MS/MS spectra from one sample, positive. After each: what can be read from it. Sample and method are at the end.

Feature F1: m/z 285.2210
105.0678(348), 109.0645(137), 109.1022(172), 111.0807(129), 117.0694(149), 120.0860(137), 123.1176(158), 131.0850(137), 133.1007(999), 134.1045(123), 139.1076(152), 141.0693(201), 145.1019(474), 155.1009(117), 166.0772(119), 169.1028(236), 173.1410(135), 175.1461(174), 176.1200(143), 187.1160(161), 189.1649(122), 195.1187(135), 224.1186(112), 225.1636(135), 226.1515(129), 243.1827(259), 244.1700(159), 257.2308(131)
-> Ion formula C20H29O+; adduct and structure open. Confidence 0.97. Retention time: 429 s.
Peaks:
- 109.0645 = C7H9O+
- 109.1022 = C8H13+
- 111.0807 = C7H11O+
- 117.0694 = C9H9+
- 123.1176 = C9H15+
- 131.0850 = C10H11+
- 133.1007 = C10H13+
- 141.0693 = C11H9+
- 145.1019 = C11H13+
- 176.1200 = C12H16O+•
- 189.1649 = C14H21+ loss of C6H8O
- 225.1636 = C17H21+ loss of C3H8O
Chance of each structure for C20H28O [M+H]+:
- 3,4-didehydro retinol, CC(C=CC1=C(C)C=CCC1(C)C)=CC=CC(C)=CCO, p=0.09
- CC(C#CC=C(C)C=CC1=C(C)CCCC1(C)C)=CCO, p=0.04
- other, p=0.87

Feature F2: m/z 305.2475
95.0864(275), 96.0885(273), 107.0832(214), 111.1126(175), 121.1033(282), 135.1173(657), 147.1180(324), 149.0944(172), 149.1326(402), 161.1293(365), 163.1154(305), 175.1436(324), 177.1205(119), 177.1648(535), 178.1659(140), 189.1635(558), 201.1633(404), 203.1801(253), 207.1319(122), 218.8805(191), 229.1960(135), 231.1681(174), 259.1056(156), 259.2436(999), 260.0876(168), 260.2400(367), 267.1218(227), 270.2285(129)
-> Ion formula C20H33O2+; adduct and structure open. Confidence 0.99. Retention time: 450 s.
Peaks:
- 95.0864 = C7H11+
- 135.1173 = C10H15+
- 147.1180 = C11H15+
- 149.1326 = C11H17+
- 177.1648 = C13H21+
- 189.1635 = C14H21+
- 201.1633 = C15H21+
- 203.1801 = C15H23+
- 229.1960 = C17H25+ loss of C3H8O2
- 259.2436 = C19H31+ loss of CH2O2

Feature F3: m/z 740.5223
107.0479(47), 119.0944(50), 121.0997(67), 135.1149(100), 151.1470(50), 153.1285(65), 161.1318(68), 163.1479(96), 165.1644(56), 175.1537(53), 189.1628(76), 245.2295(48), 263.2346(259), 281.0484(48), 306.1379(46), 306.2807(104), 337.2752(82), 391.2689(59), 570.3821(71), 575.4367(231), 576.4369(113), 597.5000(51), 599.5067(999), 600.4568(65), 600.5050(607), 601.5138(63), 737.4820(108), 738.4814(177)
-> phosphatidylethanolamine; PE 36:4; C41H74NO8P; [M+H]+. Retention time: 572 s.
Peaks:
- 107.0479 = C7H7O+
- 151.1470 = C11H19+
- 153.1285 = C10H17O+
- 161.1318 = C12H17+
- 163.1479 = C12H19+
- 165.1644 = C12H21+
- 189.1628 = C14H21+
- 306.2807 = C20H36NO+
- 337.2752 = C21H37O3+
- 597.5000 = C36H70O4P+
- 599.5067 = C39H67O4+
- 600.4568 = C30H67NO8P+

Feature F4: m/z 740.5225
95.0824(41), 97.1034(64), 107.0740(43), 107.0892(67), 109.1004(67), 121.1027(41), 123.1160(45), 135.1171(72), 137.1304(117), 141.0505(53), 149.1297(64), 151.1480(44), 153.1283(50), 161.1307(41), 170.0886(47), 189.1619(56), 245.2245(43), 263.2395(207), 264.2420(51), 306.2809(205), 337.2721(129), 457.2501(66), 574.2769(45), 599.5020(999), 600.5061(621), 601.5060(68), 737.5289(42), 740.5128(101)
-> PE 36:4, C41H74NO8P, [M+H]+; phosphatidylethanolamine by its class-specific fragments. Retention time: 592 s.
Peaks:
- 109.1004 = C8H13+
- 123.1160 = C9H15+
- 135.1171 = C10H15+
- 151.1480 = C11H19+
- 153.1283 = C10H17O+
- 306.2809 = C20H36NO+
- 337.2721 = C21H37O3+
- 599.5020 = C39H67O4+

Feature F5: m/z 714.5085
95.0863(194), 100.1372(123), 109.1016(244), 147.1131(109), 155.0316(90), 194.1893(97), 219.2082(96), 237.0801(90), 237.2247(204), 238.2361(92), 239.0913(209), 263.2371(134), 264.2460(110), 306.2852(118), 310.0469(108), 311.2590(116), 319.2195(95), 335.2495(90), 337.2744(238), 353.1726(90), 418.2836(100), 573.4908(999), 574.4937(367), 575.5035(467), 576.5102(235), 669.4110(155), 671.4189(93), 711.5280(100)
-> PE 34:3, C39H72NO8P, [M+H]+; phosphatidylethanolamine by its class-specific fragments. Retention time: 561 s.
Peaks:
- 95.0863 = C7H11+
- 109.1016 = C8H13+
- 194.1893 = C13H24N+
- 239.0913 = C12H15O5+
- 263.2371 = C18H31O+
- 311.2590 = C19H35O3+
- 337.2744 = C21H37O3+
- 573.4908 = C37H65O4+
- 575.5035 = C37H67O4+

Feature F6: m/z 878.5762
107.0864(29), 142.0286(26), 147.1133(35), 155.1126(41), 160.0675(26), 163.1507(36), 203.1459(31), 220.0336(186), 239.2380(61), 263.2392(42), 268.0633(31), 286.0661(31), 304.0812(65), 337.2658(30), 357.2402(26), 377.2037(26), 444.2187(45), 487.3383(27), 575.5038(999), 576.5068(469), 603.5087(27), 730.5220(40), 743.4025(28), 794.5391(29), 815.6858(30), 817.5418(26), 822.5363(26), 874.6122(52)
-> Ion formula C45H85NO13P+; adduct and structure open. Confidence 1.00. Retention time: 557 s.
Peaks:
- 239.2380 = C16H31O+
- 263.2392 = C18H31O+
- 444.2187 = C28H30NO4+
- 575.5038 = C37H67O4+

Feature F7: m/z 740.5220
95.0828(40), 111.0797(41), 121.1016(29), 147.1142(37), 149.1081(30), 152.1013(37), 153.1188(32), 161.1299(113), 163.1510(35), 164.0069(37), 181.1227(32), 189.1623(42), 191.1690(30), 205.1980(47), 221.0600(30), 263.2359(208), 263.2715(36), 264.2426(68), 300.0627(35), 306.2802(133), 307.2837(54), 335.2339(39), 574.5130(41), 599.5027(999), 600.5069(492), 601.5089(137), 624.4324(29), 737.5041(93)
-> [M+H]+ of PE 36:4, C41H74NO8P (rule-based lipid annotation). Retention time: 591 s.
Peaks:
- 111.0797 = C7H11O+
- 263.2359 = C18H31O+
- 306.2802 = C20H36NO+
- 599.5027 = C39H67O4+

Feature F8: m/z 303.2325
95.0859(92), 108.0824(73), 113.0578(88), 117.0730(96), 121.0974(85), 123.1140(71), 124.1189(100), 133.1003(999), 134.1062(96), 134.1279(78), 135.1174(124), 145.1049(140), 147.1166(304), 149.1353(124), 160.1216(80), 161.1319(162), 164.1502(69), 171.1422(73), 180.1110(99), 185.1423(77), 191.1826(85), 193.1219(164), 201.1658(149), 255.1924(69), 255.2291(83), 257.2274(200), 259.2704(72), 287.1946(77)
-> Ion formula C20H31O2+; adduct and structure open. Confidence 0.99. Retention time: 423 s.
Peaks:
- 95.0859 = C7H11+
- 133.1003 = C10H13+
- 135.1174 = C10H15+
- 147.1166 = C11H15+
- 161.1319 = C12H17+
- 193.1219 = C12H17O2+
- 257.2274 = C19H29+ loss of CH2O2

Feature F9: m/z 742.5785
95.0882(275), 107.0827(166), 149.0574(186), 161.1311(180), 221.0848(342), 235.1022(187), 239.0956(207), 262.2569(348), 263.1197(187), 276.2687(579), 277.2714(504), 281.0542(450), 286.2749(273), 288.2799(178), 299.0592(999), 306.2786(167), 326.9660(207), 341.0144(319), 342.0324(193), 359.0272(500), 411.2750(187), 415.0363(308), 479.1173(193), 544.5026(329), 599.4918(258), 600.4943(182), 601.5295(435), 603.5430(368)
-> Not annotated. Retention time: 547 s.

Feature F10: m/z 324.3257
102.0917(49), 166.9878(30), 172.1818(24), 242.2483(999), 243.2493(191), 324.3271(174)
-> C21H42NO+; most likely C21H41NO as [M+H]+. No structure assigned. Confidence 0.98. Retention time: 480 s.
Peaks:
- 102.0917 = C5H12NO+
- 242.2483 = C15H32NO+ loss of C6H10
- 324.3271 = precursor
Chance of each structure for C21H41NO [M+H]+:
- CCCCCCCCCCCCCCC(=O)NC1CCCCC1 (in silico), p=0.23
- other, p=0.77

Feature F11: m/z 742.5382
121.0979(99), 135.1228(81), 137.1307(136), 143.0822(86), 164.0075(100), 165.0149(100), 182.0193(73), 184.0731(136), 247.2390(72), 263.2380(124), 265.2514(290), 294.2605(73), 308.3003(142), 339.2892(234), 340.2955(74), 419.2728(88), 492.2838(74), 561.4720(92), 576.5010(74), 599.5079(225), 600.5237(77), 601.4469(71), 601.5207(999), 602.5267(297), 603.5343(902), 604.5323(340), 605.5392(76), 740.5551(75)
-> Ion formula C41H77NO8P+; adduct and structure open. Confidence 0.97. Retention time: 488 s.
Peaks:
- 184.0731 = C5H15NO4P+
- 263.2380 = C18H31O+
- 265.2514 = C18H33O+
- 339.2892 = C21H39O3+
- 576.5010 = C36H66NO4+
- 599.5079 = C39H67O4+
- 601.5207 = C39H69O4+
- 603.5343 = C39H71O4+
- 604.5323 = C38H70NO4+

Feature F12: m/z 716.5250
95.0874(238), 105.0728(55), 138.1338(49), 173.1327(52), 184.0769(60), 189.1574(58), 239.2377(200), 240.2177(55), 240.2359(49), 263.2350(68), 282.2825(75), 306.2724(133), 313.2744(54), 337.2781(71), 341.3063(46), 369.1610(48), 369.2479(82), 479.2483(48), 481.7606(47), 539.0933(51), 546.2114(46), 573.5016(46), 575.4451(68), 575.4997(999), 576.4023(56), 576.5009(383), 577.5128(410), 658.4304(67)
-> Ion formula C39H75NO8P+; adduct and structure open. Confidence 0.97. Retention time: 469 s.
Peaks:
- 173.1327 = C13H17+
- 184.0769 = C12H10NO+
- 239.2377 = C16H31O+
- 263.2350 = C18H31O+
- 313.2744 = C19H37O3+
- 341.3063 = C21H41O3+
- 369.1610 = C22H26O3P+
- 573.5016 = C34H70O4P+
- 575.4451 = C32H64O6P+
- 576.4023 = C30H59NO7P+

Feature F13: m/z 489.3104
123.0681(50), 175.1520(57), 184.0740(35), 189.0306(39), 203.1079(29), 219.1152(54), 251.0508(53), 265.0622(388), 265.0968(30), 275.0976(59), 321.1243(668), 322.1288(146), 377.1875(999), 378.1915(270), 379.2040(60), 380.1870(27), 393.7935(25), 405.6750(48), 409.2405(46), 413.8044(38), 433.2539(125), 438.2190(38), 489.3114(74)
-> C29H46O4P+; most likely C29H45O4P as [M+H]+. No structure assigned. Confidence 0.93. Retention time: 515 s.
Peaks:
- 219.1152 = C10H20O3P+
- 265.0622 = C13H14O4P+
- 321.1243 = C17H22O4P+
- 377.1875 = C21H30O4P+
- 379.2040 = C21H32O4P+
- 433.2539 = C25H38O4P+ loss of C4H8
- 489.3114 = precursor
Chance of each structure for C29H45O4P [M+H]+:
- bis(2,4-ditert-butylphenyl) methyl phosphate, COP(=O)(Oc1ccc(C(C)(C)C)cc1C(C)(C)C)Oc1ccc(C(C)(C)C)cc1C(C)(C)C, p=0.30
- Cc1cc(C(C)(C)C)c(OP(=O)(O)Oc2ccc(C(C)(C)C)cc2C(C)(C)C)c(C(C)(C)C)c1 (in silico), p=0.08
- other, p=0.62

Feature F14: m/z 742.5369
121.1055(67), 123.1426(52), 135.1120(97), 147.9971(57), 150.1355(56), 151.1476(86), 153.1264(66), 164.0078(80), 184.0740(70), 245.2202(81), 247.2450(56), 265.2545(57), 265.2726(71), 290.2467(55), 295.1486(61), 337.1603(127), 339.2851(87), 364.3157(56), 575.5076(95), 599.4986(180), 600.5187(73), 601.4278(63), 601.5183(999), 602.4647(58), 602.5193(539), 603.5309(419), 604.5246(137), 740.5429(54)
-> Ion formula C41H77NO8P+; adduct and structure open. Confidence 0.99. Retention time: 492 s.
Peaks:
- 151.1476 = C11H19+
- 153.1264 = C10H17O+
- 184.0740 = C5H15NO4P+
- 265.2545 = C18H33O+
- 290.2467 = C19H32NO+
- 295.1486 = C23H19+
- 601.4278 = C33H62O7P+
- 601.5183 = C39H69O4+

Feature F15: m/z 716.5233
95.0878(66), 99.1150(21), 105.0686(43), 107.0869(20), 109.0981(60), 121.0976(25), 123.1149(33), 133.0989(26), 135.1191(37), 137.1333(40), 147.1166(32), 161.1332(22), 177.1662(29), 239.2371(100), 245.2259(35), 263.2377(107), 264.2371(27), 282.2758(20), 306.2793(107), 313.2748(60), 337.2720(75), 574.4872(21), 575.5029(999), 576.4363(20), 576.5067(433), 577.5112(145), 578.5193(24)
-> Lipid: PE 34:2 (C39H74NO8P, [M+H]+). Sum composition; the individual chains are not resolved. Retention time: 476 s.
Peaks:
- 137.1333 = C10H17+
- 239.2371 = C16H31O+
- 263.2377 = C18H31O+
- 306.2793 = C20H36NO+
- 313.2748 = C19H37O3+
- 337.2720 = C21H37O3+
- 575.5029 = C37H67O4+

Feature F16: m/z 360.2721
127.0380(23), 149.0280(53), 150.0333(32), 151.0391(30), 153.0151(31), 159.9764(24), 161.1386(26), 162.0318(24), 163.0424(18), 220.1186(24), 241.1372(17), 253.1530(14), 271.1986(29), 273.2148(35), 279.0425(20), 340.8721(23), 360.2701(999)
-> No confident match or formula. Retention time: 579 s.

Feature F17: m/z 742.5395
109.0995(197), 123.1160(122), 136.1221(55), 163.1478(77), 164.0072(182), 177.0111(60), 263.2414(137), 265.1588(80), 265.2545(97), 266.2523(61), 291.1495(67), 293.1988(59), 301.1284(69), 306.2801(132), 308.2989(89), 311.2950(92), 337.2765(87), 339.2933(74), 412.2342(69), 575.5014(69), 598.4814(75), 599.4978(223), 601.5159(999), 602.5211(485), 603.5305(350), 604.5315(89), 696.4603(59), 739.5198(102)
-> Level 3: PE 36:3 | C41H76NO8P | [M+H]+. Retention time: 491 s.
Peaks:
- 123.1160 = C9H15+
- 163.1478 = C12H19+
- 265.1588 = C19H21O+
- 265.2545 = C18H33O+
- 306.2801 = C20H36NO+
- 311.2950 = C20H39O2+
- 575.5014 = C37H67O4+
- 601.5159 = C39H69O4+

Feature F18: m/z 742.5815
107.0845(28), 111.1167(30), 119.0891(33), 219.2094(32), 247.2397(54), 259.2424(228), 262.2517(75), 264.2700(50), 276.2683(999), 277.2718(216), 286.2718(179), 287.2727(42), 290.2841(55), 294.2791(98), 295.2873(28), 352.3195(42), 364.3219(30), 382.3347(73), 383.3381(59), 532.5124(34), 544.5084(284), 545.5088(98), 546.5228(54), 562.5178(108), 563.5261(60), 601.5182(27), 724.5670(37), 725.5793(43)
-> Lipid HexCer 36:2;O3 (C42H79NO9, [M+H]+); chains and positions are not fixed. Confidence 0.95. Retention time: 544 s.
Peaks:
- 259.2424 = C19H31+
- 262.2517 = C18H32N+
- 264.2700 = C18H34N+
- 276.2683 = C19H34N+
- 290.2841 = C20H36N+
- 294.2791 = C19H36NO+
- 352.3195 = C22H42NO2+
- 382.3347 = C23H44NO3+
- 544.5084 = C36H66NO2+
- 546.5228 = C36H68NO2+
- 562.5178 = C36H68NO3+

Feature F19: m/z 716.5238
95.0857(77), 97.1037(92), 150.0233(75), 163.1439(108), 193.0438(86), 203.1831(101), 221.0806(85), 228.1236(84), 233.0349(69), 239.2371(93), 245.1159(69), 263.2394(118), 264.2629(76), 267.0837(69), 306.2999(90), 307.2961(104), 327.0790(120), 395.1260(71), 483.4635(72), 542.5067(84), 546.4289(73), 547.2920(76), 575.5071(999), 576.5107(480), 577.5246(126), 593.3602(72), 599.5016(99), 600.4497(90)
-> [M+H]+ of PE 34:2, C39H74NO8P (rule-based lipid annotation). Sum composition; the individual chains are not resolved. Retention time: 546 s.
Peaks:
- 95.0857 = C7H11+
- 221.0806 = C12H13O4+
- 228.1236 = C11H18NO4+
- 233.0349 = C12H10O3P+
- 239.2371 = C16H31O+
- 546.4289 = C30H61NO5P+
- 575.5071 = C37H67O4+

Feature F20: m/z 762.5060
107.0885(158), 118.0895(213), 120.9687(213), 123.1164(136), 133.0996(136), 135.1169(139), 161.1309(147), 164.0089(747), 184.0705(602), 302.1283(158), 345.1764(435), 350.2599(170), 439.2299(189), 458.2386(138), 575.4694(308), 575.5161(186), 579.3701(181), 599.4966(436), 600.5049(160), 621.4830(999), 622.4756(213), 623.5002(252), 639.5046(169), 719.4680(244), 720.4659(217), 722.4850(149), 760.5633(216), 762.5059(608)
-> Ion formula C41H74NNaO8P+; adduct and structure open. Class: Glycerophospholipids. Another ion of the same compound would help confirm this. Confidence 0.90. Retention time: 576 s.
Peaks:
- 120.9687 = C2H2O4P+
- 123.1164 = C9H15+
- 135.1169 = C10H15+
- 164.0089 = C2H8NNaO4P+
- 621.4830 = C39H66NaO4+
- 719.4680 = C39H69NaO8P+ loss of C2H5N
- 720.4659 = C39H70NaO8P+•
- 762.5059 = precursor

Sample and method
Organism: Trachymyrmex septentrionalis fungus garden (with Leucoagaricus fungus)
Mass spectrometer: maXis
Run details: latitude and longitude as deposited: 33.08 N, 81.77 W; material: fungus garden; health: healthy; setting: Georgia (colony collection site); method: UPLC C18 reversed phase, maXis Q-TOF, ESI positive; extract: dichloromethane-methanol 2:1
Dataset: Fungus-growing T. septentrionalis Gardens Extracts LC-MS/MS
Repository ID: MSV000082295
